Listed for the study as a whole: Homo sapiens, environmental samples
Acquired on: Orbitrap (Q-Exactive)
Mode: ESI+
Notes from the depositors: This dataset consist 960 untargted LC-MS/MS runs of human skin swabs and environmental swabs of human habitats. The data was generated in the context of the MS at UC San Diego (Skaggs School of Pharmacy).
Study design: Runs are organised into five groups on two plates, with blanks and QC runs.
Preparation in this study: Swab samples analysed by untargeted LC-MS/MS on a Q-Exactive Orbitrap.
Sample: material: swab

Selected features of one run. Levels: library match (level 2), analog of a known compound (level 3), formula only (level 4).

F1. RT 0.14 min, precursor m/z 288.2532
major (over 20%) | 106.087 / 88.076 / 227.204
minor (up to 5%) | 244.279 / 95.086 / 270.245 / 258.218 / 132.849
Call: Lauryl diethanolamide, CCCCCCCCCCCC(=O)N(CCO)CCO or a close isomer (C16H33NO3, [M+H]+). Likely class: Fatty Acyls. Estimated probability 0.99.
Chance of each structure for C16H33NO3 [M+H]+: Lauryl diethanolamide, CCCCCCCCCCCC(=O)N(CCO)CCO 0.16 | other 0.84
Peak assignments: m/z 88.076 C4H10NO+ | m/z 106.087 C4H12NO2+

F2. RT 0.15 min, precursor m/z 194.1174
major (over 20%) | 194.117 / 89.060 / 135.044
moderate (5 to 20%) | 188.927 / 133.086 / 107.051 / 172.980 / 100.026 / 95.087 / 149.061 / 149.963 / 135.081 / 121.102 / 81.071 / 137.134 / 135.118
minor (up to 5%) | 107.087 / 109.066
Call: The ion is C11H16NO2+. Estimated probability 0.99.
Peak assignments: m/z 121.102 C9H13+ (C2H3NO2 lost) | m/z 135.044 C8H7O2+ (C3H9N lost) | m/z 135.081 C9H11O+ (C2H5NO lost) | m/z 194.117 C11H16NO2+ precursor

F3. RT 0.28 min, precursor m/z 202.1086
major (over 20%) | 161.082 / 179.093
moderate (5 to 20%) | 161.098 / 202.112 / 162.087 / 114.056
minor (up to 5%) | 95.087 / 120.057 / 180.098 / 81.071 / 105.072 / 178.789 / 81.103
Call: The ion is C10H12N5+. Estimated probability 0.99.
Peak assignments: m/z 161.082 C8H9N4+ (C2H3N lost)

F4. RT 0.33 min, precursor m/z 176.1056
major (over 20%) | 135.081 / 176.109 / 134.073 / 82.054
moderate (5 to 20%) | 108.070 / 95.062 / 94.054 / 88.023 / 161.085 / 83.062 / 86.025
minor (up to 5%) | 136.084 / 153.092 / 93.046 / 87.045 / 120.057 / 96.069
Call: No confident match or formula.

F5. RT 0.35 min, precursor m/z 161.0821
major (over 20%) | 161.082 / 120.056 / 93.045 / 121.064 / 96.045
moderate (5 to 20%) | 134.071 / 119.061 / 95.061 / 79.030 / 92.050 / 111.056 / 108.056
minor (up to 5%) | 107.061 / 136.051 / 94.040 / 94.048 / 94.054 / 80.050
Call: The ion is C8H9N4+. Estimated probability 0.97.
Peak assignments: m/z 79.030 C4H3N2+ (C4H6N2 lost) | m/z 92.050 C6H6N+ (C2H3N3 lost) | m/z 93.045 C5H5N2+ (C3H4N2 lost) | m/z 95.061 C5H7N2+ (C3H2N2 lost) | m/z 107.061 C6H7N2+ (C2H2N2 lost) | m/z 108.056 C5H6N3+ (C3H3N lost) | m/z 119.061 C7H7N2+ (CH2N2 lost) | m/z 120.056 C6H6N3+ (C2H3N lost) | m/z 121.064 C6H7N3+• | m/z 134.071 C7H8N3+ (HCN lost) | m/z 161.082 C8H9N4+ precursor

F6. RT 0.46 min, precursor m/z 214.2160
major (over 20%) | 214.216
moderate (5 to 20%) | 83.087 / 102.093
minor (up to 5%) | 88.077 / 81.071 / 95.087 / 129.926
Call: Unknown.

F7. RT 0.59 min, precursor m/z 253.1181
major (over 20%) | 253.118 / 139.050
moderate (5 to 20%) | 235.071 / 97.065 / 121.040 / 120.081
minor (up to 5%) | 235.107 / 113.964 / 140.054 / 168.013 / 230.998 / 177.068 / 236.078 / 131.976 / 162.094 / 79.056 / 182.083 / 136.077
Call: Ion C12H17N2O4+, likely [M+H]+ of C12H16N2O4; structure open. Estimated probability 0.97.
Peak assignments: m/z 97.065 C6H9O+ | m/z 120.081 C8H10N+ | m/z 121.040 C6H5N2O+ | m/z 139.050 C6H7N2O2+ | m/z 235.107 C12H15N2O3+ (H2O lost) | m/z 253.118 C12H17N2O4+ precursor

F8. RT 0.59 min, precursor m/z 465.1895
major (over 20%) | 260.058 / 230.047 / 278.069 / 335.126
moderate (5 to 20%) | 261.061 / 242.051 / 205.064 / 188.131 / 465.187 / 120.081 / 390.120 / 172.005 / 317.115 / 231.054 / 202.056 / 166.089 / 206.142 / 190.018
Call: Not annotated.

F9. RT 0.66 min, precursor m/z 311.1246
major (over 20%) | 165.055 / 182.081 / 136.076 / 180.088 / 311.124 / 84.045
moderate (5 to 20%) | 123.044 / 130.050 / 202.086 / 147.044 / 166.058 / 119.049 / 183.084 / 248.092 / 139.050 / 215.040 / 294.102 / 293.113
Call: Tentative: Glutamyltyrosine (C14H18N2O6, [M+H]+), NC(CCC(O)=NC(Cc1ccc(O)cc1)C(=O)O)C(=O)O, or a close isomer. Belongs to Carboxylic acids and derivatives.
Peak assignments: m/z 84.045 C4H6NO+ | m/z 119.049 C8H7O+ | m/z 123.044 C7H7O2+ | m/z 130.050 C5H8NO3+ | m/z 136.076 C8H10NO+ | m/z 147.044 C9H7O2+ | m/z 165.055 C9H9O3+ | m/z 182.081 C9H12NO3+ | m/z 202.086 C12H12NO2+ | m/z 248.092 C13H14NO4+ (CH5NO2 lost) | m/z 311.124 C14H19N2O6+ precursor

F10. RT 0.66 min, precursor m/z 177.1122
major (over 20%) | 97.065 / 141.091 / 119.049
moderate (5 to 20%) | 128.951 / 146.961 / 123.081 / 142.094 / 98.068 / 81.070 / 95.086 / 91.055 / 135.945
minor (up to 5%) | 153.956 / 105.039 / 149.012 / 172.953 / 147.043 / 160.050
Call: Ion C8H17O4+, likely [M+H]+ of C8H16O4; structure open. Estimated probability 0.97.
Chance of each structure for C8H16O4 [M+H]+: CC(O)C1(O)CCC(O)OC1C (in silico) 0.18 | 2,3-Dihydropyrenophorolic acid, CC(O)CCC(O)CCC(=O)O 0.04 | other 0.78
Peak assignments: m/z 81.070 C6H9+ (C2H8O4 lost) | m/z 91.055 C7H7+ (CH10O4 lost) | m/z 95.086 C7H11+ (CH6O4 lost) | m/z 97.065 C6H9O+ (C2H8O3 lost) | m/z 123.081 C8H11O+ (3 H2O lost) | m/z 141.091 C8H13O2+ (2 H2O lost)

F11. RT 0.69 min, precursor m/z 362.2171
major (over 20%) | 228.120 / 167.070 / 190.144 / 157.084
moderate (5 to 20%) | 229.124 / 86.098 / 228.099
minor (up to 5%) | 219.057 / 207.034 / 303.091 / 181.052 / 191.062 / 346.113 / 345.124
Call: No annotation.

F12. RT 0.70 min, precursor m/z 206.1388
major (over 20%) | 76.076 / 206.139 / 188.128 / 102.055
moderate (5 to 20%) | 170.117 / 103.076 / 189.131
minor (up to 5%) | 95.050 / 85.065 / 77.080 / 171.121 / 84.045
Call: C9H19NO4, seen as [M+H]+. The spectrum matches Dexpanthenol, CC(C)(CO)C(O)C(=O)NCCCO (MSI level 2). Compound class: Lipids and lipid-like molecules / Fatty Acyls.
Peak assignments: m/z 76.076 C3H10NO+ | m/z 84.045 C4H6NO+ | m/z 85.065 C5H9O+ | m/z 95.050 C6H7O+ | m/z 102.055 C4H8NO2+ | m/z 103.076 C5H11O2+ | m/z 170.117 C9H16NO2+ (2 H2O lost) | m/z 188.128 C9H18NO3+ (H2O lost) | m/z 206.139 C9H20NO4+ precursor
